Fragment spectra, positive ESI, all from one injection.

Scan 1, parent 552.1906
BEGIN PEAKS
203.053 ... 55 C6H12NaO6+
226.070 ... 34
244.079 ... 37 C8H15NNaO6+
305.084 ... 63 C10H18NaO9+
388.121 ... 141 C14H23NNaO10+
406.132 ... 546 C14H25NNaO11+
552.190 ... 999 precursor
END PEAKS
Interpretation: C20H35NNaO15+; most likely C20H35NO15 as [M+Na]+. No structure assigned. Likely class: Organooxygen compounds. Retention time: 0.7 min. CE 32.
Possible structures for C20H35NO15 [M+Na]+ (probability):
Glycan Le-X Trisaccharide, CC(=O)NC1C(O)OC(CO)C(OC2OC(CO)C(O)C(O)C2O)C1OC1OC(C)C(O)C(O)C1O, p=0.06
CC(=O)NC(C=O)C(OC1OC(CO)C(O)C(O)C1O)C(OC1OC(C)C(O)C(O)C1O)C(O)CO, p=0.04
none of these, p=0.90

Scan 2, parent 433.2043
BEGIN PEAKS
60.056 ... 71
70.065 ... 204 C4H8N+
84.044 ... 185 C4H6NO+
102.055 ... 154 C4H8NO2+
112.087 ... 86 C5H10N3+
113.071 ... 29 C5H9N2O+
115.087 ... 82 C5H11N2O+
116.071 ... 238 C5H10NO2+
129.066 ... 44 C5H9N2O2+
130.098 ... 45 C5H12N3O+
154.061 ... 52 C6H8N3O2+
158.093 ... 264 C6H12N3O2+
167.081 ... 47 C8H11N2O2+
168.066 ... 29 C8H10NO3+
172.072 ... 25 C6H10N3O3+
175.119 ... 623 C6H15N4O2+
195.076 ... 64 C9H11N2O3+
213.087 ... 44 C9H13N2O4+
226.119 ... 19
227.102 ... 44 C10H15N2O4+
231.098 ... 73 C9H15N2O5+
241.082 ... 51 C10H13N2O5+
252.098 ... 25 C11H14N3O4+
259.092 ... 19
269.124 ... 48
287.135 ... 30 C11H19N4O5+
304.161 ... 250 C11H22N5O5+
398.167 ... 52 C16H24N5O7+
415.194 ... 103 C16H27N6O7+
416.177 ... 45 C16H26N5O8+
433.204 ... 999 precursor
END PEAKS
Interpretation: C16H29N6O8+; most likely C16H28N6O8 as [M+H]+. No structure assigned. Likely class: Polypeptides. Retention time: 0.7 min. CE 32.
Possible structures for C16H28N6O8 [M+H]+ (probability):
glutamylglutamylarginine, NC(N)=NCCCC(NC(=O)C(CCC(=O)O)NC(=O)C(N)CCC(=O)O)C(=O)O, p=0.43
none of these, p=0.57

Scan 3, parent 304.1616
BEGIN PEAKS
60.056 ... 75
70.065 ... 134 C4H8N+
72.081 ... 26
84.044 ... 42 C4H6NO+
102.055 ... 28 C4H8NO2+
112.087 ... 58 C5H10N3+
114.103 ... 66 C5H12N3+
115.087 ... 53 C5H11N2O+
116.071 ... 159 C5H10NO2+
130.097 ... 40 C5H12N3O+
137.107 ... 27
154.062 ... 23
158.093 ... 123 C6H12N3O2+
175.119 ... 688 C6H15N4O2+
181.097 ... 25
183.113 ... 62 C9H15N2O2+
227.102 ... 44
268.141 ... 64 C11H18N5O3+
269.126 ... 27
286.151 ... 140 C11H20N5O4+
287.136 ... 87 C11H19N4O5+
304.161 ... 999 precursor
END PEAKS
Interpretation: The ion is C11H22N5O5+. Likely class: Carboxylic acids and derivatives. Retention time: 0.7 min. CE 32.

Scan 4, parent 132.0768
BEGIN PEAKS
87.055 ... 36
90.055 ... 999 C3H8NO2+
114.067 ... 34
132.077 ... 759 precursor
END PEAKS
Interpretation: The ion is C4H10N3O2+. Likely class: Carboxylic acids and derivatives. Possibly formed in the source. Retention time: 0.7 min. CE 32.

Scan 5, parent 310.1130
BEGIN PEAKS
60.045 ... 123 C2H6NO+
84.045 ... 151 C4H6NO+
85.029 ... 97 C4H5O2+
97.028 ... 113
103.039 ... 116 C4H7O3+
112.039 ... 193 C5H6NO2+
121.028 ... 498 C7H5O2+
123.044 ... 84 C7H7O2+
126.055 ... 151 C6H8NO2+
130.050 ... 290 C5H8NO3+
136.040 ... 115 C7H6NO2+
138.054 ... 92 C7H8NO2+
148.059 ... 94
150.055 ... 101 C8H8NO2+
151.039 ... 132 C8H7O3+
154.050 ... 151 C7H8NO3+
166.050 ... 72 C8H8NO3+
167.034 ... 495 C8H7O4+
168.066 ... 77 C8H10NO3+
172.060 ... 180 C7H10NO4+
178.050 ... 100 C9H8NO3+
179.034 ... 203 C9H7O4+
184.060 ... 66 C8H10NO4+
196.060 ... 208 C9H10NO4+
197.044 ... 356 C9H9O5+
208.059 ... 77
214.070 ... 160 C9H12NO5+
215.054 ... 120 C9H11O6+
226.071 ... 183
232.082 ... 204 C9H14NO6+
246.097 ... 76
250.093 ... 105 C9H16NO7+
256.082 ... 160 C11H14NO6+
274.092 ... 999 C11H16NO7+
292.102 ... 636 C11H18NO8+
310.109 ... 72
END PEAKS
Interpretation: Neutral formula C11H19NO9 ([M+H]+); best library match N-acetylneuraminate, SMILES CC(O)=NC1C(O)CC(O)(C(=O)O)OC1C(O)C(O)CO. Alternative with the same formula: Aceneuramic acid (CC(=O)NC(C(O)CC(=O)C(=O)O)C(O)C(O)C(O)CO). Compound class: Organic oxygen compounds / Organooxygen compounds. Retention time: 0.7 min. CE 32.

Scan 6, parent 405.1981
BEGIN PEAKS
60.056 ... 46
70.065 ... 103 C4H8N+
84.045 ... 75 C4H6NO+
84.081 ... 999 C5H10N+
88.039 ... 51 C3H6NO2+
101.107 ... 79 C5H13N2+
102.055 ... 55 C4H8NO2+
112.086 ... 51 C5H10N3+
115.086 ... 40 C5H11N2O+
116.071 ... 78 C5H10NO2+
129.102 ... 706 C6H13N2O+
130.051 ... 65
130.086 ... 150 C6H12NO2+
147.113 ... 210 C6H15N2O2+
158.052 ... 40
158.093 ... 117 C6H12N3O2+
175.119 ... 452 C6H15N4O2+
185.055 ... 44 C7H9N2O4+
195.112 ... 62 C10H15N2O2+
240.135 ... 103 C11H18N3O3+
258.145 ... 161 C11H20N3O4+
259.130 ... 147
273.117 ... 62
276.155 ... 960 C11H22N3O5+
290.146 ... 553
360.150 ... 43
387.188 ... 199 C16H27N4O7+
388.148 ... 90
END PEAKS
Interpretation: C16H29N4O8+; most likely C16H28N4O8 as [M+H]+. No structure assigned. Likely class: Carboxylic acids and derivatives. Retention time: 0.7 min. CE 32.

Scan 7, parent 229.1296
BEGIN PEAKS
70.065 ... 612 C4H8N+
86.071 ... 19 C3H8N3+
114.066 ... 525 C4H8N3O+
116.071 ... 483 C5H10NO2+
138.103 ... 23
166.098 ... 336 C8H12N3O+
184.108 ... 94 C8H14N3O2+
211.119 ... 51 C9H15N4O2+
212.103 ... 99 C9H14N3O3+
229.129 ... 999 precursor
END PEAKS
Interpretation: [M+H]+, C9H16N4O3, CC1N=C(NCCCC(N)C(=O)O)NC1=O, N(delta)-(5-Methyl-4-oxo-2-imidazolin-2-yl)ornithine [level 2] The isomer Cc1[nH]c(NCCCC(N)C(=O)O)nc1O fits about as well. Retention time: 0.7 min. CE 32.

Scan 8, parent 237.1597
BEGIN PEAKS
84.081 ... 500 C5H10N+
144.102 ... 999 C7H14NO2+
END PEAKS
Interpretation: The ion is C13H21N2O2+. Retention time: 0.7 min. CE 32.

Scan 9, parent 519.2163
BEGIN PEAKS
60.056 ... 53
70.029 ... 35
70.065 ... 164 C4H8N+
87.055 ... 43 C3H7N2O+
88.039 ... 67 C3H6NO2+
112.087 ... 83 C5H10N3+
113.071 ... 36 C5H9N2O+
115.087 ... 59 C5H11N2O+
116.071 ... 110 C5H10NO2+
130.098 ... 34
158.055 ... 61 C5H8N3O3+
158.092 ... 157 C6H12N3O2+
175.119 ... 642 C6H15N4O2+
185.056 ... 69 C7H9N2O4+
213.049 ... 33
255.110 ... 38 C11H11N8+
273.119 ... 110
290.146 ... 886 C10H20N5O5+
387.166 ... 27
405.173 ... 41 C14H25N6O8+
502.190 ... 166 C18H28N7O10+
519.216 ... 999 precursor
END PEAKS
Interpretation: C18H31N8O10+; most likely C18H30N8O10 as [M+H]+. No structure assigned. Retention time: 0.7 min. CE 32.
Possible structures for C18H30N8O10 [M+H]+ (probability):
N=C(N)NCCCC(NC(=O)C(CC(=O)O)NC(=O)C(CC(=O)O)NC(=O)C(N)CC(N)=O)C(=O)O (in silico), p=0.07
N=C(N)NCCCC(NC(=O)CC(NC(=O)C(CC(=O)O)NC(=O)C(N)CC(N)=O)C(=O)O)C(=O)O (in silico), p=0.03
none of these, p=0.90

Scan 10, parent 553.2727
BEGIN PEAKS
70.065 ... 177 C4H8N+
83.061 ... 14
84.081 ... 89 C5H10N+
99.092 ... 27 C5H11N2+
110.071 ... 461 C5H8N3+
122.072 ... 54 C6H8N3+
127.087 ... 246 C6H11N2O+
129.102 ... 431 C6H13N2O+
129.124 ... 16
150.067 ... 53 C7H8N3O+
155.082 ... 161 C7H11N2O2+
167.093 ... 131 C7H11N4O+
178.062 ... 23 C8H8N3O2+
195.088 ... 271 C8H11N4O2+
226.155 ... 269 C11H20N3O2+
245.117 ... 23 C15H17O3+
246.135 ... 15
262.139 ... 105 C10H20N3O5+
265.168 ... 24
274.131 ... 53
283.176 ... 73
359.193 ... 228 C15H27N4O6+
407.136 ... 36
416.214 ... 201 C17H30N5O7+
420.236 ... 81
438.250 ... 15
535.264 ... 31 C23H35N8O7+
553.277 ... 999 precursor
END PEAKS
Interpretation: C23H37N8O8+; most likely C23H36N8O8 as [M+H]+. No structure assigned. Likely class: Polypeptides. Retention time: 0.7 min. CE 32.

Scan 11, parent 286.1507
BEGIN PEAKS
60.056 ... 11
70.065 ... 107 C4H8N+
72.080 ... 9 C4H10N+
84.044 ... 75 C4H6NO+
88.076 ... 5
106.050 ... 11 C3H8NO3+
110.071 ... 7 C5H8N3+
112.087 ... 64 C5H10N3+
113.071 ... 14 C5H9N2O+
115.087 ... 48 C5H11N2O+
116.071 ... 155 C5H10NO2+
129.067 ... 15 C5H9N2O2+
130.098 ... 7 C5H12N3O+
140.082 ... 7 C6H10N3O+
144.066 ... 7 C6H10NO3+
154.061 ... 85 C6H8N3O2+
157.108 ... 13 C6H13N4O+
158.093 ... 38 C6H12N3O2+
175.119 ... 40 C6H15N4O2+
181.097 ... 24 C9H13N2O2+
183.114 ... 12
198.123 ... 6
206.093 ... 8 C10H12N3O2+
208.108 ... 8 C10H14N3O2+
209.092 ... 17 C10H13N2O3+
224.104 ... 15 C10H14N3O3+
226.118 ... 26 C10H16N3O3+
227.102 ... 89 C10H15N2O4+
240.145 ... 6 C10H18N5O2+
241.129 ... 14 C10H17N4O3+
244.130 ... 9 C10H18N3O4+
251.114 ... 27 C11H15N4O3+
252.098 ... 55
268.141 ... 29 C11H18N5O3+
269.124 ... 65 C11H17N4O4+
286.151 ... 999 precursor
END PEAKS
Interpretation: The ion is C11H20N5O4+. Likely class: Carboxylic acids and derivatives. Retention time: 0.7 min. CE 32.

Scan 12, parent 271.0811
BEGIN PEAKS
55.018 ... 111 C3H3O+
57.034 ... 153 C3H5O+
69.034 ... 321 C4H5O+
81.034 ... 438 C5H5O+
83.049 ... 166 C5H7O+
84.081 ... 175
85.028 ... 357 C4H5O2+
95.049 ... 134 C6H7O+
97.028 ... 714 C5H5O2+
99.044 ... 679 C5H7O2+
107.049 ... 114 C7H7O+
109.029 ... 634 C6H5O2+
110.072 ... 130
111.008 ... 109 C5H3O3+
111.045 ... 332 C6H7O2+
123.044 ... 174 C7H7O2+
127.039 ... 919 C6H7O3+
135.044 ... 198 C8H7O2+
137.023 ... 119 C7H5O3+
145.050 ... 209 C6H9O4+
147.044 ... 132 C9H7O2+
151.039 ... 202 C8H7O3+
153.054 ... 112 C8H9O3+
161.060 ... 124 C10H9O2+
163.039 ... 247 C9H7O3+
165.055 ... 251 C9H9O3+
177.054 ... 121 C10H9O3+
181.050 ... 343 C9H9O4+
189.054 ... 154 C11H9O3+
193.049 ... 401 C10H9O4+
195.067 ... 125
223.060 ... 117 C11H11O5+
235.062 ... 199
241.071 ... 444 C11H13O6+
253.068 ... 276
271.080 ... 999 precursor
END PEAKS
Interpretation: Level 4: C12H15O7+. Retention time: 0.7 min. CE 32.

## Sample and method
Organism: Homo sapiens
MS platform: Thermo Q Exactive HF-X Orbitrap
Study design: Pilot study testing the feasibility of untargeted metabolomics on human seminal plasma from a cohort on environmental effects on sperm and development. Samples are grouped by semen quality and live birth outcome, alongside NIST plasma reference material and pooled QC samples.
Clinical group: low semen quality
Material: seminal plasma
Birth outcome: Live birth
Sample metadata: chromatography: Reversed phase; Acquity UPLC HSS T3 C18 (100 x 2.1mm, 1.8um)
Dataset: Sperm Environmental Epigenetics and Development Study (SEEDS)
